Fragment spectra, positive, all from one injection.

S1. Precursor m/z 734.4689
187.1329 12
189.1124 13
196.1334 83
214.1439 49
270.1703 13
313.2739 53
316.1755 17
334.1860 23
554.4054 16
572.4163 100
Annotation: Ion C37H68NO13+, likely [M+H]+ of C37H67NO13; structure open. Elutes at 10.1 min.
Fragment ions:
m/z 572.4163 C31H58NO8+
m/z 554.4054 C31H56NO7+
m/z 334.1860 C15H28NO7+
m/z 316.1755 C15H26NO6+
m/z 313.2739 C19H37O3+
m/z 270.1703 C14H24NO4+
m/z 214.1439 C11H20NO3+
m/z 196.1334 C11H18NO2+
m/z 189.1124 C9H17O4+
m/z 187.1329 C10H19O3+

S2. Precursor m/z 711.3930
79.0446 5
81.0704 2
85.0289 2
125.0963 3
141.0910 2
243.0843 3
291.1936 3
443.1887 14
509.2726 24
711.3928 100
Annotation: Ion C35H60NaO13+, likely [M+Na]+ of C35H60O13; structure open. Elutes at 10.1 min.
Fragment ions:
m/z 711.3928 C35H60NaO13+ (precursor)
m/z 509.2726 C25H42NaO9+
m/z 291.1936 C16H28NaO3+
m/z 243.0843 C9H16NaO6+
m/z 141.0910 C8H13O2+
m/z 125.0963 C8H13O+
m/z 85.0289 C4H5O2+
m/z 81.0704 C6H9+

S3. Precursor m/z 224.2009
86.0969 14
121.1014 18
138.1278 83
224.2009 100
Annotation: Ion C14H26NO+, likely [M+H]+ of C14H25NO; structure open. Elutes at 10.1 min.
Fragment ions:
m/z 224.2009 C14H26NO+ (precursor)
m/z 138.1278 C9H16N+
m/z 121.1014 C9H13+
m/z 86.0969 C5H12N+

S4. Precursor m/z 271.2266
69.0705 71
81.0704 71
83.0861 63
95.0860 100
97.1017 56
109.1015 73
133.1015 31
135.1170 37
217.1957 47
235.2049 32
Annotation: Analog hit: FA 18:2;O | [M+H]+ | delta -26.0157 | -C2H2. Likely C16H30O3, observed as [M+H]+. Reads as C2H2 fewer. Treat the relationship as a lead only. Elutes at 10.2 min.
Fragment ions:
m/z 217.1957 C16H25+
m/z 135.1170 C10H15+
m/z 133.1015 C10H13+
m/z 109.1015 C8H13+
m/z 97.1017 C7H13+
m/z 95.0860 C7H11+
m/z 83.0861 C6H11+
m/z 81.0704 C6H9+
m/z 69.0705 C5H9+

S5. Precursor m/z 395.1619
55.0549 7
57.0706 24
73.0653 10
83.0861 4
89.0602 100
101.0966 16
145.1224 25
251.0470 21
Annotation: Ion C20H28O6P+, likely [M+H]+ of C20H27O6P; structure open. Likely class: Organic phosphoric acids and derivatives. Elutes at 10.2 min.
Fragment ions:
m/z 251.0470 C12H12O4P+
m/z 145.1224 C8H17O2+
m/z 101.0966 C6H13O+
m/z 89.0602 C4H9O2+
m/z 83.0861 C6H11+
m/z 73.0653 C4H9O+
m/z 57.0706 C4H9+
m/z 55.0549 C4H7+
Candidates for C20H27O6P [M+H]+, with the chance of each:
CCCCOCCOCCOP(=O)(Oc1ccccc1)Oc1ccccc1 (in silico) (0.20)
something else (0.80)

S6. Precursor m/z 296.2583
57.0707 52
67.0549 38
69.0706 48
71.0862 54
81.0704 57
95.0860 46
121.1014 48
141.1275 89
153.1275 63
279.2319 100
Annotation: Ion formula C18H34NO2+; adduct and structure open. Elutes at 10.2 min.
Fragment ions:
m/z 279.2319 C18H31O2+
m/z 153.1275 C10H17O+
m/z 141.1275 C9H17O+
m/z 121.1014 C9H13+
m/z 95.0860 C7H11+
m/z 81.0704 C6H9+
m/z 71.0862 C5H11+
m/z 69.0706 C5H9+
m/z 67.0549 C5H7+
m/z 57.0707 C4H9+

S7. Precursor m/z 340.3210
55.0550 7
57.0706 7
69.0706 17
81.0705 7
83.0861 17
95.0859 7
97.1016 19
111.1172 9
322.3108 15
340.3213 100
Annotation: Ion formula C21H42NO2+; adduct and structure open. Elutes at 10.3 min.
Fragment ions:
m/z 340.3213 C21H42NO2+ (precursor)
m/z 322.3108 C21H40NO+
m/z 111.1172 C8H15+
m/z 97.1016 C7H13+
m/z 95.0859 C7H11+
m/z 83.0861 C6H11+
m/z 81.0705 C6H9+
m/z 69.0706 C5H9+
m/z 57.0706 C4H9+
m/z 55.0550 C4H7+

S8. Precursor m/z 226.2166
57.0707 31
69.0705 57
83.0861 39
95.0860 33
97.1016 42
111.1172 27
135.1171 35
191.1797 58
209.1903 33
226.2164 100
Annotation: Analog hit: FA 18:1 amide | [M+H]+ | delta -56.0626 | -C4H8. Ion C14H28NO+, neutral C14H27NO. Suggests C4H8 fewer (shorter chain). Elutes at 10.4 min.
Fragment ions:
m/z 226.2164 C14H28NO+ (precursor)
m/z 209.1903 C14H25O+
m/z 191.1797 C14H23+
m/z 111.1172 C8H15+
m/z 97.1016 C7H13+
m/z 95.0860 C7H11+
m/z 83.0861 C6H11+
m/z 69.0705 C5H9+
m/z 57.0707 C4H9+

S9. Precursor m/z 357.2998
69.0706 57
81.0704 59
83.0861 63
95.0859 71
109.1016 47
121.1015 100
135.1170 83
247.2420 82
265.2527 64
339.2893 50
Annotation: Ion formula C21H41O4+; adduct and structure open. Likely class: Glycerolipids. Elutes at 10.4 min.
Fragment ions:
m/z 339.2893 C21H39O3+
m/z 265.2527 C18H33O+
m/z 247.2420 C18H31+
m/z 135.1170 C10H15+
m/z 121.1015 C9H13+
m/z 109.1016 C8H13+
m/z 95.0859 C7H11+
m/z 83.0861 C6H11+
m/z 81.0704 C6H9+
m/z 69.0706 C5H9+

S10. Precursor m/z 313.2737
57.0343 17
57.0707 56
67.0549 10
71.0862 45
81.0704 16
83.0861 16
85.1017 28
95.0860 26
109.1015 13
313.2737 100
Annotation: Lipid MG 16:0 (C19H38O4, [M+H-H2O]+); chains and positions are not fixed. Elutes at 10.4 min.
Fragment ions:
m/z 313.2737 C19H37O3+ (precursor)
m/z 109.1015 C8H13+
m/z 95.0860 C7H11+
m/z 85.1017 C6H13+
m/z 83.0861 C6H11+
m/z 81.0704 C6H9+
m/z 71.0862 C5H11+
m/z 67.0549 C5H7+
m/z 57.0707 C4H9+
m/z 57.0343 C3H5O+

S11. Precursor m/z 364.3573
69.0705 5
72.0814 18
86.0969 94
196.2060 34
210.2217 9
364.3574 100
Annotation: Best ion formula, uncertain: C24H46NO+. Elutes at 10.5 min.
Fragment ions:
m/z 364.3574 C24H46NO+ (precursor)
m/z 210.2217 C14H28N+
m/z 196.2060 C13H26N+
m/z 86.0969 C5H12N+
m/z 72.0814 C4H10N+
m/z 69.0705 C5H9+

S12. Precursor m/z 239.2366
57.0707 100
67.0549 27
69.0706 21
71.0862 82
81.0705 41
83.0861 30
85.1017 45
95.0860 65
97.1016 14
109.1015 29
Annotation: Ion formula C16H31O+; adduct and structure open. Likely class: Fatty Acyls. Elutes at 10.5 min.
Fragment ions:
m/z 109.1015 C8H13+
m/z 97.1016 C7H13+
m/z 95.0860 C7H11+
m/z 85.1017 C6H13+
m/z 83.0861 C6H11+
m/z 81.0705 C6H9+
m/z 71.0862 C5H11+
m/z 69.0706 C5H9+
m/z 67.0549 C5H7+
m/z 57.0707 C4H9+

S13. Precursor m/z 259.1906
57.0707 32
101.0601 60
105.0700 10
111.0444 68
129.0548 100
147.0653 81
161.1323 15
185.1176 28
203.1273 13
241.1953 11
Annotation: Ion C14H27O4+, likely [M+H]+ of C14H26O4; structure open. Elutes at 10.5 min.
Fragment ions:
m/z 185.1176 C10H17O3+
m/z 161.1323 C12H17+
m/z 147.0653 C6H11O4+
m/z 129.0548 C6H9O3+
m/z 111.0444 C6H7O2+
m/z 105.0700 C8H9+
m/z 101.0601 C5H9O2+
m/z 57.0707 C4H9+

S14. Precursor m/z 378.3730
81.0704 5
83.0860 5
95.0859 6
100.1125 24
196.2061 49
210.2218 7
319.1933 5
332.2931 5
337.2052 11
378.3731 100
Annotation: Ion formula C25H48NO+; adduct and structure open. Elutes at 10.5 min.
Fragment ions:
m/z 378.3731 C25H48NO+ (precursor)
m/z 210.2218 C14H28N+
m/z 196.2061 C13H26N+
m/z 100.1125 C6H14N+
m/z 95.0859 C7H11+
m/z 83.0860 C6H11+
m/z 81.0704 C6H9+

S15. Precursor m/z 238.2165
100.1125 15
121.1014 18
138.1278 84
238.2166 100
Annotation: Ion C15H28NO+, likely [M+H]+ of C15H27NO; structure open. Elutes at 10.7 min.
Fragment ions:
m/z 238.2166 C15H28NO+ (precursor)
m/z 138.1278 C9H16N+
m/z 121.1014 C9H13+
m/z 100.1125 C6H14N+

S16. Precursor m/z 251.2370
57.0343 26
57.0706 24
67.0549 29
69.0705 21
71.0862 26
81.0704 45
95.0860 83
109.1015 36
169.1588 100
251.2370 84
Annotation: Ion formula C17H31O+; adduct and structure open. Likely class: Organooxygen compounds. Elutes at 10.7 min.
Fragment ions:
m/z 251.2370 C17H31O+ (precursor)
m/z 169.1588 C11H21O+
m/z 109.1015 C8H13+
m/z 95.0860 C7H11+
m/z 81.0704 C6H9+
m/z 71.0862 C5H11+
m/z 69.0705 C5H9+
m/z 67.0549 C5H7+
m/z 57.0706 C4H9+
m/z 57.0343 C3H5O+

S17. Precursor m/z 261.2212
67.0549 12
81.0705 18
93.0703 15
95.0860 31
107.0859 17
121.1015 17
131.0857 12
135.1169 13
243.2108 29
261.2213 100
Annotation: Ion formula C18H29O+; adduct and structure open. Likely class: Fatty Acyls. Elutes at 10.7 min.
Fragment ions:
m/z 261.2213 C18H29O+ (precursor)
m/z 243.2108 C18H27+
m/z 135.1169 C10H15+
m/z 131.0857 C10H11+
m/z 121.1015 C9H13+
m/z 107.0859 C8H11+
m/z 95.0860 C7H11+
m/z 93.0703 C7H9+
m/z 81.0705 C6H9+
m/z 67.0549 C5H7+

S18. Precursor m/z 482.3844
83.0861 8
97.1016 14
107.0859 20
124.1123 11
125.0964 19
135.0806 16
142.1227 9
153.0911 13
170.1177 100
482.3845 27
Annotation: Ion formula C28H52NO5+; adduct and structure open. This ion alone may not settle the call. Elutes at 10.8 min.
Fragment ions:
m/z 482.3845 C28H52NO5+ (precursor)
m/z 170.1177 C9H16NO2+
m/z 153.0911 C9H13O2+
m/z 142.1227 C8H16NO+
m/z 135.0806 C9H11O+
m/z 125.0964 C8H13O+
m/z 124.1123 C8H14N+
m/z 107.0859 C8H11+
m/z 97.1016 C7H13+
m/z 83.0861 C6H11+

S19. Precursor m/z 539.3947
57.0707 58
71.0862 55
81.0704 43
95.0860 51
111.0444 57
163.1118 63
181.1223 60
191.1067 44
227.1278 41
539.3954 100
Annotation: Ion formula C31H55O7+; adduct and structure open. Elutes at 10.8 min.
Fragment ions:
m/z 539.3954 C31H55O7+ (precursor)
m/z 227.1278 C12H19O4+
m/z 191.1067 C12H15O2+
m/z 181.1223 C11H17O2+
m/z 163.1118 C11H15O+
m/z 111.0444 C6H7O2+
m/z 95.0860 C7H11+
m/z 81.0704 C6H9+
m/z 71.0862 C5H11+
m/z 57.0707 C4H9+

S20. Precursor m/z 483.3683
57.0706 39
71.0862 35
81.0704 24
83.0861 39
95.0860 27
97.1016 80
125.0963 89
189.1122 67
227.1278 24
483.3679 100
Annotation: Ion formula C28H51O6+; adduct and structure open. This ion alone may not settle the call. Elutes at 11.0 min.
Fragment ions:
m/z 483.3679 C28H51O6+ (precursor)
m/z 227.1278 C12H19O4+
m/z 189.1122 C9H17O4+
m/z 125.0963 C8H13O+
m/z 97.1016 C7H13+
m/z 95.0860 C7H11+
m/z 83.0861 C6H11+
m/z 81.0704 C6H9+
m/z 71.0862 C5H11+
m/z 57.0706 C4H9+

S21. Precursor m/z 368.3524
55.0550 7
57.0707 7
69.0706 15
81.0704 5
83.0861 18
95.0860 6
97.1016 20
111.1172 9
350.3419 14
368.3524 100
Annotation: Ion formula C23H46NO2+; adduct and structure open. Likely class: Fatty Acyls. Elutes at 11.1 min.
Fragment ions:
m/z 368.3524 C23H46NO2+ (precursor)
m/z 350.3419 C23H44NO+
m/z 111.1172 C8H15+
m/z 97.1016 C7H13+
m/z 95.0860 C7H11+
m/z 83.0861 C6H11+
m/z 81.0704 C6H9+
m/z 69.0706 C5H9+
m/z 57.0707 C4H9+
m/z 55.0550 C4H7+

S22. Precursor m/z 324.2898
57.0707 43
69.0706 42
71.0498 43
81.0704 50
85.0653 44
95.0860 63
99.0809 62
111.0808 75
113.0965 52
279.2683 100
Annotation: Ion formula C20H38NO2+; adduct and structure open. Elutes at 11.2 min.
Fragment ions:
m/z 279.2683 C19H35O+
m/z 113.0965 C7H13O+
m/z 111.0808 C7H11O+
m/z 99.0809 C6H11O+
m/z 95.0860 C7H11+
m/z 85.0653 C5H9O+
m/z 81.0704 C6H9+
m/z 71.0498 C4H7O+
m/z 69.0706 C5H9+
m/z 57.0707 C4H9+

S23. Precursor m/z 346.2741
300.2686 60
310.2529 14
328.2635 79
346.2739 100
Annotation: Ion formula C22H36NO2+; adduct and structure open. Elutes at 11.2 min.
Fragment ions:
m/z 346.2739 C22H36NO2+ (precursor)
m/z 328.2635 C22H34NO+
m/z 310.2529 C22H32N+
m/z 300.2686 C21H34N+

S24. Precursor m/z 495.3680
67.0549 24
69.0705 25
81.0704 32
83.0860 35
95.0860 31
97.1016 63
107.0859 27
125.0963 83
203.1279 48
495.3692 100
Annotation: Best ion formula, uncertain: C29H51O6+. Elutes at 11.3 min.
Fragment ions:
m/z 495.3692 C29H51O6+ (precursor)
m/z 203.1279 C10H19O4+
m/z 125.0963 C8H13O+
m/z 107.0859 C8H11+
m/z 97.1016 C7H13+
m/z 95.0860 C7H11+
m/z 83.0860 C6H11+
m/z 81.0704 C6H9+
m/z 69.0705 C5H9+
m/z 67.0549 C5H7+

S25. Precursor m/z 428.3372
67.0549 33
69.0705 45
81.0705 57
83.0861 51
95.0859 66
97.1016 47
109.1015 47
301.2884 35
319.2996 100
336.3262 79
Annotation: Ion formula C24H46NO5+; adduct and structure open. Elutes at 11.3 min.
Fragment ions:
m/z 336.3262 C22H42NO+
m/z 319.2996 C22H39O+
m/z 109.1015 C8H13+
m/z 97.1016 C7H13+
m/z 95.0859 C7H11+
m/z 83.0861 C6H11+
m/z 81.0705 C6H9+
m/z 69.0705 C5H9+
m/z 67.0549 C5H7+

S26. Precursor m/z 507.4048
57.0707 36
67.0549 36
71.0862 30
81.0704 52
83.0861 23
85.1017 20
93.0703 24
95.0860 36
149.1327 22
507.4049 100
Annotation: Best ion formula, uncertain: C31H55O5+. Elutes at 11.4 min.
Fragment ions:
m/z 507.4049 C31H55O5+ (precursor)
m/z 149.1327 C11H17+
m/z 95.0860 C7H11+
m/z 93.0703 C7H9+
m/z 85.1017 C6H13+
m/z 83.0861 C6H11+
m/z 81.0704 C6H9+
m/z 71.0862 C5H11+
m/z 67.0549 C5H7+
m/z 57.0707 C4H9+

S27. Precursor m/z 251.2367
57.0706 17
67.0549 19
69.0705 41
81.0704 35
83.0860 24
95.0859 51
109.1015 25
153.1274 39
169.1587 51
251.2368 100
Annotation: Ion C17H31O+, likely [M+H]+ of C17H30O; structure open. Likely class: Organooxygen compounds. Elutes at 11.5 min.
Fragment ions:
m/z 251.2368 C17H31O+ (precursor)
m/z 169.1587 C11H21O+
m/z 153.1274 C10H17O+
m/z 109.1015 C8H13+
m/z 95.0859 C7H11+
m/z 83.0860 C6H11+
m/z 81.0704 C6H9+
m/z 69.0705 C5H9+
m/z 67.0549 C5H7+
m/z 57.0706 C4H9+
Candidates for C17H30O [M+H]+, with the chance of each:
CCCCCCCCC(=O)C=CC1CCCCC1 (in silico) (0.11)
something else (0.89)

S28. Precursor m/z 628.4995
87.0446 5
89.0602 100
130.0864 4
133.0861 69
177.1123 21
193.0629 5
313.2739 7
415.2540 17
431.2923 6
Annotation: Ion C32H70NO10+, likely [M+NH4]+ of C32H66O10; structure open. Likely class: Organooxygen compounds. Elutes at 11.5 min.
Fragment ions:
m/z 415.2540 C18H39O10+
m/z 313.2739 C19H37O3+
m/z 177.1123 C8H17O4+
m/z 133.0861 C6H13O3+
m/z 89.0602 C4H9O2+
m/z 87.0446 C4H7O2+
Candidates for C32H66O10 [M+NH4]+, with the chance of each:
CCCCCCCCCCCCCCOCCOCCOCCOCCOCCOCCOCCOCCOCCO (0.50)
something else (0.50)

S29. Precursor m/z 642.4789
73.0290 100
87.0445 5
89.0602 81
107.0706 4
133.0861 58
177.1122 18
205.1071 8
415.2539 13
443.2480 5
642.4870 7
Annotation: Ion C32H68NO11+, likely [M+NH4]+ of C32H64O11; structure open. Elutes at 11.5 min.
Fragment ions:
m/z 642.4870 C32H68NO11+ (precursor)
m/z 415.2539 C18H39O10+
m/z 205.1071 C9H17O5+
m/z 177.1122 C8H17O4+
m/z 133.0861 C6H13O3+
m/z 107.0706 C4H11O3+
m/z 89.0602 C4H9O2+
m/z 87.0445 C4H7O2+
m/z 73.0290 C3H5O2+
Candidates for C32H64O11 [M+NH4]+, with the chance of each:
CCCCCCCCCCCCCOCCOCCOCCOCCOCCOCCOCCOCCOCCOC=O (in silico) (0.15)
CCCCCCCCCCCCCOCCOCCOCCOCCOCCOCCOCCOCCOCCC(=O)O (0.05)
something else (0.80)

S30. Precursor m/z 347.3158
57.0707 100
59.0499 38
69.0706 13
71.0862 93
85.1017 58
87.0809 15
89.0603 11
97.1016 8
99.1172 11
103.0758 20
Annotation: Ion C20H43O4+, likely [M+H]+ of C20H42O4; structure open. Likely class: Organooxygen compounds. Elutes at 11.7 min.
Fragment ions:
m/z 103.0758 C5H11O2+
m/z 99.1172 C7H15+
m/z 97.1016 C7H13+
m/z 87.0809 C5H11O+
m/z 85.1017 C6H13+
m/z 71.0862 C5H11+
m/z 69.0706 C5H9+
m/z 59.0499 C3H7O+
m/z 57.0707 C4H9+

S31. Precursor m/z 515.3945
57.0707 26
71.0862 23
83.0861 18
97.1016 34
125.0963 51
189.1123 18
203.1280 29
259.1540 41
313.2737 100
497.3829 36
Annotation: Ion C29H55O7+, likely [M+H]+ of C29H54O7; structure open. Likely class: Glycerolipids. Elutes at 11.7 min.
Fragment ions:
m/z 313.2737 C19H37O3+
m/z 259.1540 C13H23O5+
m/z 203.1280 C10H19O4+
m/z 189.1123 C9H17O4+
m/z 125.0963 C8H13O+
m/z 97.1016 C7H13+
m/z 83.0861 C6H11+
m/z 71.0862 C5H11+
m/z 57.0707 C4H9+
Candidates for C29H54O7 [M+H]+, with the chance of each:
CCCCCCCCCCCCCCCC(=O)OCC(CO)OC(=O)CCCCCCCC(=O)OC (in silico) (0.06)
CCCCCCCCCCCCCCCC(=O)OC(CO)COC(=O)CCCCCCCC(=O)OC (in silico) (0.05)
something else (0.89)

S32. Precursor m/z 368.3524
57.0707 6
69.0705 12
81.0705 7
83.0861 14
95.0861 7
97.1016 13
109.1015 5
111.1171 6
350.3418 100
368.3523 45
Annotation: Ion formula C23H46NO2+; adduct and structure open. Likely class: Fatty Acyls. Elutes at 11.8 min.
Fragment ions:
m/z 368.3523 C23H46NO2+ (precursor)
m/z 350.3418 C23H44NO+
m/z 111.1171 C8H15+
m/z 109.1015 C8H13+
m/z 97.1016 C7H13+
m/z 95.0861 C7H11+
m/z 83.0861 C6H11+
m/z 81.0705 C6H9+
m/z 69.0705 C5H9+
m/z 57.0707 C4H9+

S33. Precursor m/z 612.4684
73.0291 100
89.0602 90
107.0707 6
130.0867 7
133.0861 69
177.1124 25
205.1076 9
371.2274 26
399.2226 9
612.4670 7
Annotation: Ion C31H66NO10+, likely [M+NH4]+ of C31H62O10; structure open. Elutes at 11.8 min.
Fragment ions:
m/z 612.4670 C31H66NO10+ (precursor)
m/z 399.2226 C17H35O10+
m/z 205.1076 C9H17O5+
m/z 177.1124 C8H17O4+
m/z 133.0861 C6H13O3+
m/z 107.0707 C4H11O3+
m/z 89.0602 C4H9O2+
m/z 73.0291 C3H5O2+

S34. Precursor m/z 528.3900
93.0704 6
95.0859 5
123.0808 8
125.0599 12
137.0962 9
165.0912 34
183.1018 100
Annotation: Ion C29H54NO7+, likely [M+NH4]+ of C29H50O7; structure open. Elutes at 11.9 min.
Fragment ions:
m/z 183.1018 C10H15O3+
m/z 165.0912 C10H13O2+
m/z 137.0962 C9H13O+
m/z 125.0599 C7H9O2+
m/z 123.0808 C8H11O+
m/z 95.0859 C7H11+
m/z 93.0704 C7H9+

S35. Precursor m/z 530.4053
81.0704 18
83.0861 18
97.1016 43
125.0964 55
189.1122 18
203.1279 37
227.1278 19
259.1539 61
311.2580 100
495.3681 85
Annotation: Ion C29H56NO7+, likely [M+NH4]+ of C29H52O7; structure open. Likely class: Glycerolipids. Elutes at 12.1 min.
Fragment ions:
m/z 495.3681 C29H51O6+
m/z 311.2580 C19H35O3+
m/z 259.1539 C13H23O5+
m/z 227.1278 C12H19O4+
m/z 203.1279 C10H19O4+
m/z 189.1122 C9H17O4+
m/z 125.0964 C8H13O+
m/z 97.1016 C7H13+
m/z 83.0861 C6H11+
m/z 81.0704 C6H9+

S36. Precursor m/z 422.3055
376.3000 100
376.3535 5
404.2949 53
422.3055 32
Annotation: Ion formula C28H40NO2+; adduct and structure open. Elutes at 12.2 min.
Fragment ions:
m/z 422.3055 C28H40NO2+ (precursor)
m/z 404.2949 C28H38NO+
m/z 376.3000 C27H38N+

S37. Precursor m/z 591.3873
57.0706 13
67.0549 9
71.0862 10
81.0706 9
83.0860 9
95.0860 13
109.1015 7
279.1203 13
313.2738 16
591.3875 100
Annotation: Ion C32H56NaO8+, likely [M+Na]+ of C32H56O8; structure open. Likely class: Glycerolipids. This ion alone may not settle the call. Elutes at 12.3 min.
Fragment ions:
m/z 591.3875 C32H56NaO8+ (precursor)
m/z 313.2738 C19H37O3+
m/z 279.1203 C13H20NaO5+
m/z 109.1015 C8H13+
m/z 95.0860 C7H11+
m/z 83.0860 C6H11+
m/z 81.0706 C6H9+
m/z 71.0862 C5H11+
m/z 67.0549 C5H7+
m/z 57.0706 C4H9+

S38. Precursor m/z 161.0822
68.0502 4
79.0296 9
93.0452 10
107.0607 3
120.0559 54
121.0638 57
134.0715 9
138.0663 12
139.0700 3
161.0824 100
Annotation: Ion formula C8H9N4+; adduct and structure open. Elutes at 12.3 min.
Fragment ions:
m/z 161.0824 C8H9N4+ (precursor)
m/z 134.0715 C7H8N3+
m/z 121.0638 C6H7N3+•
m/z 120.0559 C6H6N3+
m/z 107.0607 C6H7N2+
m/z 93.0452 C5H5N2+
m/z 79.0296 C4H3N2+
m/z 68.0502 C4H6N+

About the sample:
Source given for the study: environmental samples
Study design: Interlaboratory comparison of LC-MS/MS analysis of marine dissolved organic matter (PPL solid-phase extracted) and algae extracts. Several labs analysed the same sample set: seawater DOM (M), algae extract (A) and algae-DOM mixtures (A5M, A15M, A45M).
Run details: method: laboratory 7; material: algae extract; extract: PPL solid-phase extraction
Study: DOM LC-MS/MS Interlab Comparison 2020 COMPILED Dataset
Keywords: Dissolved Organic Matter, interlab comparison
